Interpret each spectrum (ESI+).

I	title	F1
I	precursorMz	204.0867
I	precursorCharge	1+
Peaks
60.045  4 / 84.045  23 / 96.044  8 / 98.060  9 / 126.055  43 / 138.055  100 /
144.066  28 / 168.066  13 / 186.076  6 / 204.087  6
Neutral formula C8H15NO6 ([M+H-H2O]+); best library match N-acetylglucosamine, SMILES CC(=O)NC1C(O)OC(CO)C(O)C1O. The isomer N-Acetyl-D-Mannosamine (CC(=O)NC(C=O)C(O)C(O)C(O)CO) fits about as well. RT 14 s.
Peak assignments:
204.087 = precursor
186.076 = C8H12NO4+ (H2O lost)
168.066 = C8H10NO3+ (2 H2O lost)
144.066 = C6H10NO3+ (C2H4O2 lost)
138.055 = C7H8NO2+ (CH6O3 lost)
126.055 = C6H8NO2+ (C2H6O3 lost)
98.060 = C5H8NO+
96.044 = C5H6NO+
84.045 = C4H6NO+
60.045 = C2H6NO+

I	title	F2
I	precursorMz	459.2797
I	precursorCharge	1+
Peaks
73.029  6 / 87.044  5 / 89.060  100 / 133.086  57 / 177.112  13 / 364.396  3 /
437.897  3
decaethylene glycol, OCCOCCOCCOCCOCCOCCOCCOCCOCCOCCO; C20H42O11, [M+H]+. No standard was run. Class: Organooxygen compounds. Estimated probability 0.92. RT 13 s.
Chance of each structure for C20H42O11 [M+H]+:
decaethylene glycol, OCCOCCOCCOCCOCCOCCOCCOCCOCCOCCO (0.92)
none of these (0.08)
Peak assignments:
177.112 = C8H17O4+ (piece *CCOCCOCCOCCO)
89.060 = C4H9O2+ (piece *CCOCCO)
87.044 = C4H7O2+
73.029 = C3H5O2+

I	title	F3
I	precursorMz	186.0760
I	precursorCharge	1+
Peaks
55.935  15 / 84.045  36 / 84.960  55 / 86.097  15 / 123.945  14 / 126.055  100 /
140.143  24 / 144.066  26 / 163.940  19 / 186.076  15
Composition C8H12NO4+; not identified further. Estimated probability 1.00. RT 11 s.
Chance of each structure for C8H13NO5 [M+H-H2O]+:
CC(=O)NC1C2OCC(O2)C(O)C1O (0.17)
none of these (0.83)
Peak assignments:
186.076 = precursor
144.066 = C6H10NO3+ (C2H2O lost)
126.055 = C6H8NO2+ (C2H4O2 lost)
86.097 = C5H12N+ (C3O4 lost)
84.045 = C4H6NO+

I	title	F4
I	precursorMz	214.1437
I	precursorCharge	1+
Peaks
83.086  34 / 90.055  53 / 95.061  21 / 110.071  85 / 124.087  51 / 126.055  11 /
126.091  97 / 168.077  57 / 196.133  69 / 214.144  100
Composition C11H20NO3+; not identified further. Estimated probability 0.98. RT 14 s.
Peak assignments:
214.144 = precursor
196.133 = C11H18NO2+ (H2O lost)
168.077 = C9H12O3+•
126.091 = C7H12NO+ (C4H8O2 lost)
126.055 = C6H8NO2+ (C5H12O lost)
90.055 = C3H8NO2+
83.086 = C6H11+

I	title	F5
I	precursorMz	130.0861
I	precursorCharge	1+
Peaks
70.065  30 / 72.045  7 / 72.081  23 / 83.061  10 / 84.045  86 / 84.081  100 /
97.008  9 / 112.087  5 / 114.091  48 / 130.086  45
Likely formula C6H11NO2 ([M+H]+, ion C6H12NO2+). Class: Carboxylic acids and derivatives. Estimated probability 0.95. RT 15 s.
Chance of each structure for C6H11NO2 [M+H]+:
Pipecolic acid, O=C(O)C1CCCCN1 (0.16)
2-iminohexanoic acid, CCCCC(=N)C(=O)O (0.04)
none of these (0.80)
Peak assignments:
130.086 = precursor
84.081 = C5H10N+ (CH2O2 lost)
84.045 = C4H6NO+ (C2H6O lost)
72.081 = C4H10N+ (C2H2O2 lost)
72.045 = C3H6NO+ (C3H6O lost)
70.065 = C4H8N+ (C2H4O2 lost)

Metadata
Source: Homo sapiens
MS platform: Q Exactive
Study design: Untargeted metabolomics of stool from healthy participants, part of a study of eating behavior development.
Extract: ethanol-water (9:1)
Method: C18 RP-UHPLC, Q Exactive, positive mode
Clinical group: healthy
Material: stool
Title: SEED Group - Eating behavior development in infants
